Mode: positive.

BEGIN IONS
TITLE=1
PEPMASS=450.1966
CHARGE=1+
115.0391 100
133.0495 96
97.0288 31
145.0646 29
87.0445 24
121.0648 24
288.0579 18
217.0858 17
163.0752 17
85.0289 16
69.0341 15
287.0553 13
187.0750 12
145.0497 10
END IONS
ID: osmanthuside H, OCC1(O)COC(OCC2OC(OCCc3ccc(O)cc3)C(O)C(O)C2O)C1O or a close isomer (C19H28O11, [M+NH4]+). Class: Phenols. Estimated probability 0.91. RT 167 s.
Peak formulas, by exact mass: 69.0341: C4H5O+ | 85.0289: C4H5O2+ | 87.0445: C4H7O2+ | 97.0288: C5H5O2+ | 115.0391: C5H7O3+ | 121.0648: C8H9O+ | 133.0495: C5H9O4+ | 145.0497: C6H9O4+ | 145.0646: C10H9O+ | 163.0752: C10H11O2+ | 187.0750: C12H11O2+ | 217.0858: C13H13O3+

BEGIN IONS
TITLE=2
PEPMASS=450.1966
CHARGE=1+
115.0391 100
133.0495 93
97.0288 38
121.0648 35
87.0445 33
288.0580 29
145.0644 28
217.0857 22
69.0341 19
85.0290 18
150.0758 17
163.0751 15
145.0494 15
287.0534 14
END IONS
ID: osmanthuside H, OCC1(O)COC(OCC2OC(OCCc3ccc(O)cc3)C(O)C(O)C2O)C1O or a close isomer (C19H28O11, [M+NH4]+). Class: Phenols. Estimated probability 0.90. RT 167 s.
Peak formulas, by exact mass: 69.0341: C4H5O+ | 85.0290: C4H5O2+ | 87.0445: C4H7O2+ | 97.0288: C5H5O2+ | 115.0391: C5H7O3+ | 121.0648: C8H9O+ | 133.0495: C5H9O4+ | 145.0494: C6H9O4+ | 145.0644: C10H9O+ | 150.0758: C5H12NO4+ | 163.0751: C10H11O2+ | 217.0857: C13H13O3+

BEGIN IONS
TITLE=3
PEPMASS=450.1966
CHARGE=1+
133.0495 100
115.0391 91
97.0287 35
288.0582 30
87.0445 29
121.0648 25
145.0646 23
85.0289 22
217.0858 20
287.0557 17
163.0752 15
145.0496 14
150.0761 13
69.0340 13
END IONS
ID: osmanthuside H, OCC1(O)COC(OCC2OC(OCCc3ccc(O)cc3)C(O)C(O)C2O)C1O or a close isomer (C19H28O11, [M+NH4]+). Class: Phenols. Estimated probability 0.91. RT 168 s.
Peak formulas, by exact mass: 69.0340: C4H5O+ | 85.0289: C4H5O2+ | 87.0445: C4H7O2+ | 97.0287: C5H5O2+ | 115.0391: C5H7O3+ | 121.0648: C8H9O+ | 133.0495: C5H9O4+ | 145.0496: C6H9O4+ | 145.0646: C10H9O+ | 150.0761: C5H12NO4+ | 163.0752: C10H11O2+ | 217.0858: C13H13O3+

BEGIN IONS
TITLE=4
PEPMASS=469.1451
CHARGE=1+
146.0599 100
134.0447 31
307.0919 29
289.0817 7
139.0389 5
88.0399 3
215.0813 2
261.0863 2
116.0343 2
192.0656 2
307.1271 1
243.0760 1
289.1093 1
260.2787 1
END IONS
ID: C20H25N2O11+ fits the precursor and fragments; [M+H]+ of C20H24N2O11. Structure not assigned. RT 196 s.
Peak formulas, by exact mass: 134.0447: C4H8NO4+ | 139.0389: C7H7O3+ | 146.0599: C9H8NO+ | 289.0817: C14H13N2O5+ (loss of C6H12O6) | 307.0919: C14H15N2O6+ (loss of C6H10O5)

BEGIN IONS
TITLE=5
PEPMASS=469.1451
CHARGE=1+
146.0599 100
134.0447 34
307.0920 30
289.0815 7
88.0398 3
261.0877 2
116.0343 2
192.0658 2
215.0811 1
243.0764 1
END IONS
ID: Formula only (level 4): ion C20H25N2O11+; adduct uncertain. RT 197 s.
Peak formulas, by exact mass: 134.0447: C4H8NO4+ | 146.0599: C9H8NO+ | 289.0815: C14H13N2O5+ (loss of C6H12O6) | 307.0920: C14H15N2O6+ (loss of C6H10O5)

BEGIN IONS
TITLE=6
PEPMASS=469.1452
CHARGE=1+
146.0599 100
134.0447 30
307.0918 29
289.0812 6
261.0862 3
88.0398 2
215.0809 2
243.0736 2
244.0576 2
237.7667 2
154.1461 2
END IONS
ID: Formula only (level 4): C20H24N2O11, [M+H]+. RT 198 s.
Peak formulas, by exact mass: 134.0447: C4H8NO4+ | 146.0599: C9H8NO+ | 289.0812: C14H13N2O5+ (loss of C6H12O6) | 307.0918: C14H15N2O6+ (loss of C6H10O5)

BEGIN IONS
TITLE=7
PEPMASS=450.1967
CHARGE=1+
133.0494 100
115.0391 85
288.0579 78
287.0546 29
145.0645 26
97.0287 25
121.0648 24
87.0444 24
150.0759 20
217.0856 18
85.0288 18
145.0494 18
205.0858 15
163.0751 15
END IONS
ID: osmanthuside H, OCC1(O)COC(OCC2OC(OCCc3ccc(O)cc3)C(O)C(O)C2O)C1O or a close isomer (C19H28O11, [M+NH4]+). Class: Phenols. Estimated probability 0.91. RT 199 s.
Peak formulas, by exact mass: 85.0288: C4H5O2+ | 87.0444: C4H7O2+ | 97.0287: C5H5O2+ | 115.0391: C5H7O3+ | 121.0648: C8H9O+ | 133.0494: C5H9O4+ | 145.0494: C6H9O4+ | 145.0645: C10H9O+ | 150.0759: C5H12NO4+ | 163.0751: C10H11O2+ | 205.0858: C12H13O3+ | 217.0856: C13H13O3+

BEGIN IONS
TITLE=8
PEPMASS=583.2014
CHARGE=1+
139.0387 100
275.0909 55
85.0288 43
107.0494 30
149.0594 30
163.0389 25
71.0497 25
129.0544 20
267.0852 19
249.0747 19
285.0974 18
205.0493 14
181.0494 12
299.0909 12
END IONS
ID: C27H35O14+; most likely C27H34O14 as [M+H]+. No structure assigned. Class: Flavonoids. Estimated probability 0.99. RT 201 s.
Peak formulas, by exact mass: 71.0497: C4H7O+ | 85.0288: C4H5O2+ | 107.0494: C7H7O+ | 129.0544: C6H9O3+ | 139.0387: C7H7O3+ | 149.0594: C9H9O2+ | 163.0389: C9H7O3+ | 181.0494: C9H9O4+ | 205.0493: C11H9O4+ | 275.0909: C15H15O5+ | 285.0974: C13H17O7+ | 299.0909: C17H15O5+
Possible structures for C27H34O14 [M+H]+ (probability): CC1OC(OCC2OC(Oc3cc(O)c4c(c3)OC(c3ccc(O)cc3)C(O)C4)C(O)C(O)C2O)C(O)C(O)C1O (in silico): 12% | CC1OC(OCC2OC(Oc3cc(O)cc4c3CC(O)C(c3ccc(O)cc3)O4)C(O)C(O)C2O)C(O)C(O)C1O (in silico): 3% | something else: 85%

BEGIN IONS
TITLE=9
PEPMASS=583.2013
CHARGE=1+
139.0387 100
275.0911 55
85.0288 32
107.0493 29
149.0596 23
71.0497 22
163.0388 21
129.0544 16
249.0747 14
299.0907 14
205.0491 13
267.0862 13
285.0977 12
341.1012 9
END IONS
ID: Level 3: related to the [M+H]+ ion of Neoeriocitrin, CC1OC(OC2C(Oc3cc(O)c4c(c3)OC(c3ccc(O)c(O)c3)CC4=O)OC(CO)C(O)C2O)C(O)C(O)C1O, with +H2 -O (-13.9793 Da). Likely C27H34O14, observed as [M+H]+. The link is tentative. RT 202 s.
Peak formulas, by exact mass: 71.0497: C4H7O+ | 85.0288: C4H5O2+ | 129.0544: C6H9O3+ | 139.0387: C7H7O3+ | 149.0596: C9H9O2+ | 163.0388: C9H7O3+ | 205.0491: C11H9O4+ | 275.0911: C15H15O5+ | 299.0907: C17H15O5+ | 341.1012: C19H17O6+

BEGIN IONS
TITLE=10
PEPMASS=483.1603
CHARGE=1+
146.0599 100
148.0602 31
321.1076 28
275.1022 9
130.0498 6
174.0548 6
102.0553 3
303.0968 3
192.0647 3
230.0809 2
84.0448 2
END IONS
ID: C21H27N2O11+; most likely C21H26N2O11 as [M+H]+. No structure assigned. Class: Carboxylic acids and derivatives. Estimated probability 0.99. RT 204 s.
Peak formulas, by exact mass: 130.0498: C5H8NO3+ | 146.0599: C9H8NO+ | 148.0602: C5H10NO4+ | 174.0548: C10H8NO2+ | 275.1022: C14H15N2O4+ | 321.1076: C15H17N2O6+ (loss of C6H10O5)
Possible structures for C21H26N2O11 [M+H]+ (probability): O=C(O)CCC(NC(=O)Cc1c[nH]c2cc(OC3OC(CO)C(O)C(O)C3O)ccc12)C(=O)O (in silico): 6% | O=C(O)CCC(NC(=O)Cc1c[nH]c2ccc(OC3OC(CO)C(O)C(O)C3O)cc12)C(=O)O (in silico): 6% | something else: 88%

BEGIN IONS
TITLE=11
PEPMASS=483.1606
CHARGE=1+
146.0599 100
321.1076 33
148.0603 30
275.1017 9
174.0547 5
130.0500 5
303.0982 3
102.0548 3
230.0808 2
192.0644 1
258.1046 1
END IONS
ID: C21H27N2O11+; most likely C21H26N2O11 as [M+H]+. No structure assigned. Class: Carboxylic acids and derivatives. Estimated probability 0.99. RT 204 s.
Peak formulas, by exact mass: 130.0500: C5H8NO3+ | 146.0599: C9H8NO+ | 148.0603: C5H10NO4+ | 174.0547: C10H8NO2+ | 321.1076: C15H17N2O6+ (loss of C6H10O5)
Possible structures for C21H26N2O11 [M+H]+ (probability): O=C(O)CCC(NC(=O)Cc1c[nH]c2cc(OC3OC(CO)C(O)C(O)C3O)ccc12)C(=O)O (in silico): 6% | O=C(O)CCC(NC(=O)Cc1c[nH]c2ccc(OC3OC(CO)C(O)C(O)C3O)cc12)C(=O)O (in silico): 6% | something else: 88%

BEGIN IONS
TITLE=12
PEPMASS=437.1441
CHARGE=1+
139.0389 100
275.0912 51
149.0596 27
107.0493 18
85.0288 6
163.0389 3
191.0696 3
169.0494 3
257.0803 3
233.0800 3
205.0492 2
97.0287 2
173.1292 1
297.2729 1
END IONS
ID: OCC1OC(Oc2cc(O)c3c(c2)OC(c2ccc(O)cc2)C(O)C3)C(O)C(O)C1O or a close isomer (C21H24O10, [M+H]+). Class: Flavonoids. Estimated probability 0.94. RT 205 s.
Peak formulas, by exact mass: 85.0288: C4H5O2+ | 107.0493: C7H7O+ | 139.0389: C7H7O3+ | 149.0596: C9H9O2+ | 275.0912: C15H15O5+ (loss of C6H10O5)
Possible structures for C21H24O10 [M+H]+ (probability): OCC1OC(Oc2cc(O)c3c(c2)OC(c2ccc(O)cc2)C(O)C3)C(O)C(O)C1O: 39% | epiafzelechin 3-o-beta-d-allopyranoside, OCC1OC(OC2Cc3c(O)cc(O)cc3OC2c2ccc(O)cc2)C(O)C(O)C1O: 7% | OCC1OC(Oc2cc(O)cc3c2CC(O)C(c2ccc(O)cc2)O3)C(O)C(O)C1O: 4% | OCC1OC(Oc2ccc(C3Oc4cc(O)cc(O)c4CC3O)cc2)C(O)C(O)C1O: 4% | something else: 46%

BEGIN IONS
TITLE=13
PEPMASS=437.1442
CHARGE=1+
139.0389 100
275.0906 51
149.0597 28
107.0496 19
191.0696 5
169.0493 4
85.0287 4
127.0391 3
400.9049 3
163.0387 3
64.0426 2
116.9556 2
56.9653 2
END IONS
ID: OCC1OC(Oc2cc(O)c3c(c2)OC(c2ccc(O)cc2)C(O)C3)C(O)C(O)C1O or a close isomer (C21H24O10, [M+H]+). Class: Flavonoids. Estimated probability 0.94. RT 206 s.
Peak formulas, by exact mass: 107.0496: C7H7O+ | 139.0389: C7H7O3+ | 149.0597: C9H9O2+ | 169.0493: C8H9O4+ | 191.0696: C11H11O3+ | 275.0906: C15H15O5+ (loss of C6H10O5)
Possible structures for C21H24O10 [M+H]+ (probability): OCC1OC(Oc2cc(O)c3c(c2)OC(c2ccc(O)cc2)C(O)C3)C(O)C(O)C1O: 39% | epiafzelechin 3-o-beta-d-allopyranoside, OCC1OC(OC2Cc3c(O)cc(O)cc3OC2c2ccc(O)cc2)C(O)C(O)C1O: 7% | OCC1OC(Oc2cc(O)cc3c2CC(O)C(c2ccc(O)cc2)O3)C(O)C(O)C1O: 4% | OCC1OC(Oc2ccc(C3Oc4cc(O)cc(O)c4CC3O)cc2)C(O)C(O)C1O: 4% | something else: 46%

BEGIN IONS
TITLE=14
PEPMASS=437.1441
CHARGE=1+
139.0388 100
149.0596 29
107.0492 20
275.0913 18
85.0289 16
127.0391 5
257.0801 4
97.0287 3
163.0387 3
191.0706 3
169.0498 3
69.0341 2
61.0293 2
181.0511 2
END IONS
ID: C21H24O10, [M+H]+: OCC1OC(Oc2cc(O)c3c(c2)OC(c2ccc(O)cc2)C(O)C3)C(O)C(O)C1O or an isomer (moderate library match). Compound class: Flavonoids. RT 209 s.
Peak formulas, by exact mass: 107.0492: C7H7O+ | 139.0388: C7H7O3+ | 149.0596: C9H9O2+ | 163.0387: C9H7O3+ | 169.0498: C8H9O4+ | 191.0706: C11H11O3+ | 257.0801: C15H13O4+ (loss of C6H12O6) | 275.0913: C15H15O5+ (loss of C6H10O5)

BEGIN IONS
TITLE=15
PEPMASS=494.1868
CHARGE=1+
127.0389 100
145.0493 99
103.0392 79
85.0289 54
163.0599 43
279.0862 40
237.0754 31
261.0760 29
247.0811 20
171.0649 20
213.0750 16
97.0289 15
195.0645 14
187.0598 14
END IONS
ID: C20H32NO13+; most likely C20H28O13 as [M+NH4]+. No structure assigned. Class: Saccharolipids. Estimated probability 0.99. RT 210 s.
Peak formulas, by exact mass: 85.0289: C4H5O2+ | 97.0289: C5H5O2+ | 103.0392: C4H7O3+ | 127.0389: C6H7O3+ | 145.0493: C6H9O4+ | 163.0599: C6H11O5+ | 171.0649: C8H11O4+ | 187.0598: C8H11O5+ | 195.0645: C10H11O4+ | 213.0750: C10H13O5+ | 237.0754: C12H13O5+ | 247.0811: C10H15O7+ | 261.0760: C14H13O5+

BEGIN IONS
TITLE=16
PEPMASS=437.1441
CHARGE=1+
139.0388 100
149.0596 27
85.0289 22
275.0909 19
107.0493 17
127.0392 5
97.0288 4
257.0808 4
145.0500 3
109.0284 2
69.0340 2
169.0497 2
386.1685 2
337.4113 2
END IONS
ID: OCC1OC(Oc2cc(O)c3c(c2)OC(c2ccc(O)cc2)C(O)C3)C(O)C(O)C1O or a close isomer (C21H24O10, [M+H]+). Class: Flavonoids. Estimated probability 0.91. RT 210 s.
Peak formulas, by exact mass: 85.0289: C4H5O2+ | 107.0493: C7H7O+ | 127.0392: C6H7O3+ | 139.0388: C7H7O3+ | 149.0596: C9H9O2+ | 275.0909: C15H15O5+ (loss of C6H10O5)
Possible structures for C21H24O10 [M+H]+ (probability): OCC1OC(Oc2cc(O)c3c(c2)OC(c2ccc(O)cc2)C(O)C3)C(O)C(O)C1O: 38% | epiafzelechin 3-o-beta-d-allopyranoside, OCC1OC(OC2Cc3c(O)cc(O)cc3OC2c2ccc(O)cc2)C(O)C(O)C1O: 7% | OCC1OC(Oc2cc(O)cc3c2CC(O)C(c2ccc(O)cc2)O3)C(O)C(O)C1O: 4% | OCC1OC(Oc2ccc(C3Oc4cc(O)cc(O)c4CC3O)cc2)C(O)C(O)C1O: 4% | something else: 47%

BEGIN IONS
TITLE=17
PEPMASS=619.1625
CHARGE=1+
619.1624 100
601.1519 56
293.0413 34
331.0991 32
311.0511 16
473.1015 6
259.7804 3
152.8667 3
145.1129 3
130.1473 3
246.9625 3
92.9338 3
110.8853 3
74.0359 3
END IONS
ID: C27H32NaO15+; most likely C27H32O15 as [M+Na]+. No structure assigned. Estimated probability 0.99. RT 217 s.
Peak formulas, by exact mass: 293.0413: C15H10NaO5+ | 331.0991: C12H20NaO9+ | 601.1519: C27H30NaO14+ (loss of H2O) | 619.1624: C27H32NaO15+ (precursor)

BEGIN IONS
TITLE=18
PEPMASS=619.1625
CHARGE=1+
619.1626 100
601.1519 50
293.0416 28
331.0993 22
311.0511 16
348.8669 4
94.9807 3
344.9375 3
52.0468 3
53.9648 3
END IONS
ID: C27H32NaO15+; most likely C27H32O15 as [M+Na]+. No structure assigned. Estimated probability 0.99. RT 218 s.
Peak formulas, by exact mass: 293.0416: C15H10NaO5+ | 331.0993: C12H20NaO9+ | 601.1519: C27H30NaO14+ (loss of H2O) | 619.1626: C27H32NaO15+ (precursor)

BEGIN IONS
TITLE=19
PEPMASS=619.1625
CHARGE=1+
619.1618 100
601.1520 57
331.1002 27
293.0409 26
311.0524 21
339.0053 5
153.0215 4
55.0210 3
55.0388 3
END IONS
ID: C27H32NaO15+; most likely C27H32O15 as [M+Na]+. No structure assigned. Estimated probability 0.99. RT 219 s.
Peak formulas, by exact mass: 311.0524: C15H12NaO6+ | 331.1002: C12H20NaO9+ | 601.1520: C27H30NaO14+ (loss of H2O) | 619.1618: C27H32NaO15+ (precursor)

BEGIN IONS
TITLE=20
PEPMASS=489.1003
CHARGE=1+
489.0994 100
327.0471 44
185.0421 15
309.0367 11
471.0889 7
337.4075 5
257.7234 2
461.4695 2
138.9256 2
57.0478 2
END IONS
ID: C21H22NaO12+; most likely C21H22O12 as [M+Na]+. No structure assigned. Estimated probability 0.98. RT 221 s.
Peak formulas, by exact mass: 185.0421: C6H10NaO5+ | 309.0367: C15H10NaO6+ (loss of C6H12O6) | 327.0471: C15H12NaO7+ (loss of C6H10O5) | 471.0889: C21H20NaO11+ (loss of H2O) | 489.0994: C21H22NaO12+ (precursor)

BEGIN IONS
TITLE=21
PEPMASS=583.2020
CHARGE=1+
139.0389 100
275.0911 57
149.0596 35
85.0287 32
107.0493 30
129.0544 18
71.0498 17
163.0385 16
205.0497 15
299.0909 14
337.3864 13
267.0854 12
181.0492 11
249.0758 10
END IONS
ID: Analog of Neoeriocitrin (CC1OC(OC2C(Oc3cc(O)c4c(c3)OC(c3ccc(O)c(O)c3)CC4=O)OC(CO)C(O)C2O)C(O)C(O)C1O); mass difference -13.9793, +H2 -O. Likely C27H34O14, observed as [M+H]+. The link is tentative. RT 223 s.
Peak formulas, by exact mass: 71.0498: C4H7O+ | 85.0287: C4H5O2+ | 129.0544: C6H9O3+ | 139.0389: C7H7O3+ | 149.0596: C9H9O2+ | 163.0385: C9H7O3+ | 181.0492: C9H9O4+ | 205.0497: C11H9O4+ | 249.0758: C13H13O5+ | 275.0911: C15H15O5+ | 299.0909: C17H15O5+

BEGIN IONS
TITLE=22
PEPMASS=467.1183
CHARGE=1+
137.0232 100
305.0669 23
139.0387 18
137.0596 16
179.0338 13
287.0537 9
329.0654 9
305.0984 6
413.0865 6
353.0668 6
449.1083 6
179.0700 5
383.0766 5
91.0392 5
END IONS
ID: C21H23O12+; most likely C21H22O12 as [M+H]+. No structure assigned. Estimated probability 0.92. RT 223 s.
Peak formulas, by exact mass: 91.0392: C3H7O3+ | 137.0232: C7H5O3+ | 137.0596: C8H9O2+ | 139.0387: C7H7O3+ | 179.0338: C9H7O4+ | 179.0700: C10H11O3+ | 329.0654: C17H13O7+ (loss of C4H10O5) | 353.0668: C19H13O7+ (loss of C2H10O5) | 383.0766: C20H15O8+ (loss of CH8O4) | 413.0865: C21H17O9+ (loss of 3 H2O) | 449.1083: C21H21O11+ (loss of H2O)

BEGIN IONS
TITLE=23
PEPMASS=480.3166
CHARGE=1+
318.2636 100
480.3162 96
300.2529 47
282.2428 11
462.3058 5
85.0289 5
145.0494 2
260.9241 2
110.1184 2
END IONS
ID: Composition C23H46NO9+; not identified further. Class: Fatty Acyls. Estimated probability 0.97. RT 224 s.
Peak formulas, by exact mass: 85.0289: C4H5O2+ | 282.2428: C17H32NO2+ (loss of C6H14O7) | 300.2529: C17H34NO3+ (loss of C6H12O6) | 318.2636: C17H36NO4+ (loss of C6H10O5) | 462.3058: C23H44NO8+ (loss of H2O) | 480.3162: C23H46NO9+ (precursor)

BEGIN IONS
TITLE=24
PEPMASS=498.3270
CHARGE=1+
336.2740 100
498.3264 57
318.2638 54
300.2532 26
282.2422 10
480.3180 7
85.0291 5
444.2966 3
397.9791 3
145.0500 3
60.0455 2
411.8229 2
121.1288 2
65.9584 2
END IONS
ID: Composition C23H48NO10+; not identified further. Class: Fatty Acyls. Estimated probability 0.98. RT 225 s.
Peak formulas, by exact mass: 85.0291: C4H5O2+ | 300.2532: C17H34NO3+ (loss of C6H14O7) | 318.2638: C17H36NO4+ (loss of C6H12O6) | 336.2740: C17H38NO5+ (loss of C6H10O5) | 480.3180: C23H46NO9+ (loss of H2O) | 498.3264: C23H48NO10+ (precursor)

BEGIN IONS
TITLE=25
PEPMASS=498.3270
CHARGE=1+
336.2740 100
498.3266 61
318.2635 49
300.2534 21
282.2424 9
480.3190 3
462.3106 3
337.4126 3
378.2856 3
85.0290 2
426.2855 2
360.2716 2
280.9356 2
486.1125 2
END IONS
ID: C23H48NO10+; most likely C23H47NO10 as [M+H]+. No structure assigned. Class: Fatty Acyls. Estimated probability 0.96. RT 226 s.
Peak formulas, by exact mass: 300.2534: C17H34NO3+ (loss of C6H14O7) | 318.2635: C17H36NO4+ (loss of C6H12O6) | 336.2740: C17H38NO5+ (loss of C6H10O5) | 498.3266: C23H48NO10+ (precursor)

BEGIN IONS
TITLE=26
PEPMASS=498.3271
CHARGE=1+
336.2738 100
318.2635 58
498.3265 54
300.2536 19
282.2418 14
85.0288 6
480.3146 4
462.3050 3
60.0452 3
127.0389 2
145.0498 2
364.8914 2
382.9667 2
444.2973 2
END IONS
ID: Composition C23H48NO10+; not identified further. Class: Fatty Acyls. Estimated probability 0.98. RT 227 s.
Peak formulas, by exact mass: 85.0288: C4H5O2+ | 300.2536: C17H34NO3+ (loss of C6H14O7) | 318.2635: C17H36NO4+ (loss of C6H12O6) | 336.2738: C17H38NO5+ (loss of C6H10O5) | 498.3265: C23H48NO10+ (precursor)

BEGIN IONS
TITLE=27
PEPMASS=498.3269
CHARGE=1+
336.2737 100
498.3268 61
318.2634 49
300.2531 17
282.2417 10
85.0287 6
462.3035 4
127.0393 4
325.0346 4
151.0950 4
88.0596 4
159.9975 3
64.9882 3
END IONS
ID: C23H48NO10+; most likely C23H47NO10 as [M+H]+. No structure assigned. Class: Fatty Acyls. Estimated probability 0.96. RT 228 s.
Peak formulas, by exact mass: 85.0287: C4H5O2+ | 127.0393: C6H7O3+ | 300.2531: C17H34NO3+ (loss of C6H14O7) | 318.2634: C17H36NO4+ (loss of C6H12O6) | 336.2737: C17H38NO5+ (loss of C6H10O5) | 498.3268: C23H48NO10+ (precursor)

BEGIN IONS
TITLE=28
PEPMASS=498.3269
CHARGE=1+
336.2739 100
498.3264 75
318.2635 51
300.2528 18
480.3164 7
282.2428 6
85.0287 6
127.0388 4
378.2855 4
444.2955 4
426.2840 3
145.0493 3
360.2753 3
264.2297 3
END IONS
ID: Composition C23H48NO10+; not identified further. Class: Fatty Acyls. Estimated probability 0.98. RT 229 s.
Peak formulas, by exact mass: 85.0287: C4H5O2+ | 127.0388: C6H7O3+ | 300.2528: C17H34NO3+ (loss of C6H14O7) | 318.2635: C17H36NO4+ (loss of C6H12O6) | 336.2739: C17H38NO5+ (loss of C6H10O5) | 480.3164: C23H46NO9+ (loss of H2O) | 498.3264: C23H48NO10+ (precursor)

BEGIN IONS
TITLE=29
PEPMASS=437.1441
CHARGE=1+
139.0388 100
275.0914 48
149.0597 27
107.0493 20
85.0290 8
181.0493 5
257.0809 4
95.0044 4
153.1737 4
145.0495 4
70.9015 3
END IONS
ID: Composition C21H25O10+; not identified further. Class: Flavonoids. Estimated probability 1.00. RT 231 s.
Peak formulas, by exact mass: 85.0290: C4H5O2+ | 107.0493: C7H7O+ | 139.0388: C7H7O3+ | 145.0495: C6H9O4+ | 149.0597: C9H9O2+ | 181.0493: C9H9O4+ | 257.0809: C15H13O4+ (loss of C6H12O6) | 275.0914: C15H15O5+ (loss of C6H10O5)

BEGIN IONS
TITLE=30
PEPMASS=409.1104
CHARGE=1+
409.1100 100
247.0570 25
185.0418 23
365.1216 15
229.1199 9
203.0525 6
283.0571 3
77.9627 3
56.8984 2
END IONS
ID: C17H22NaO10+; most likely C17H22O10 as [M+Na]+. No structure assigned. Estimated probability 0.96. RT 234 s.
Peak formulas, by exact mass: 185.0418: C6H10NaO5+ | 203.0525: C6H12NaO6+ | 229.1199: C13H18NaO2+ (loss of C4H4O8) | 247.0570: C11H12NaO5+ (loss of C6H10O5) | 365.1216: C16H22NaO8+ (loss of CO2) | 409.1100: C17H22NaO10+ (precursor)

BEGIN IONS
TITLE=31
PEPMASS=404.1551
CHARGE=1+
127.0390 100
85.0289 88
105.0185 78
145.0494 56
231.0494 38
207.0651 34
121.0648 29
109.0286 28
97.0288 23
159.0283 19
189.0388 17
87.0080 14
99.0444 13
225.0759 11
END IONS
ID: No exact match. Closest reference: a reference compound, Cc1cc(OC2OC(COC(=O)CC(=O)O)C(O)C(O)C2O)c(C(C)C)cc1O ([M+NH4]+ 432.1864), shifted by -28.0313 (-C2H4). Formula C17H22O10, [M+NH4]+. The link is tentative. RT 234 s.
Peak formulas, by exact mass: 85.0289: C4H5O2+ | 87.0080: C3H3O3+ | 97.0288: C5H5O2+ | 99.0444: C5H7O2+ | 105.0185: C3H5O4+ | 109.0286: C6H5O2+ | 121.0648: C8H9O+ | 127.0390: C6H7O3+ | 145.0494: C6H9O4+ | 159.0283: C6H7O5+ | 189.0388: C7H9O6+ | 231.0494: C9H11O7+ (loss of C8H15NO3)

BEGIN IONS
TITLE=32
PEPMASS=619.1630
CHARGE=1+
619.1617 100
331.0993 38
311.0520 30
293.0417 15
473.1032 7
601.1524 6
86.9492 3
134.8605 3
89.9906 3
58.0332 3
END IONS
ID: C27H32NaO15+; most likely C27H32O15 as [M+Na]+. No structure assigned. Estimated probability 0.97. RT 235 s.
Peak formulas, by exact mass: 293.0417: C15H10NaO5+ | 311.0520: C15H12NaO6+ | 331.0993: C12H20NaO9+ | 601.1524: C27H30NaO14+ (loss of H2O) | 619.1617: C27H32NaO15+ (precursor)

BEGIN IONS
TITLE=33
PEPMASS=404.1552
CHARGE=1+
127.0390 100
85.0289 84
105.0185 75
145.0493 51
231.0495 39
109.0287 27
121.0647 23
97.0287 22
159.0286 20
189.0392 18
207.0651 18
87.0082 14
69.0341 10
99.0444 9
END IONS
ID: Level 3: related to the [M+NH4]+ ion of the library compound, Cc1cc(OC2OC(COC(=O)CC(=O)O)C(O)C(O)C2O)c(C(C)C)cc1O, with -C2H4 (-28.0313 Da). Formula C17H22O10, [M+NH4]+. Treat the relationship as a lead only. RT 235 s.
Peak formulas, by exact mass: 69.0341: C4H5O+ | 85.0289: C4H5O2+ | 87.0082: C3H3O3+ | 97.0287: C5H5O2+ | 99.0444: C5H7O2+ | 105.0185: C3H5O4+ | 109.0287: C6H5O2+ | 121.0647: C8H9O+ | 127.0390: C6H7O3+ | 145.0493: C6H9O4+ | 159.0286: C6H7O5+ | 189.0392: C7H9O6+ | 231.0495: C9H11O7+ (loss of C8H15NO3)

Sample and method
Organism: Ruscus aculeatus
Acquired on: Orbitrap Fusion
This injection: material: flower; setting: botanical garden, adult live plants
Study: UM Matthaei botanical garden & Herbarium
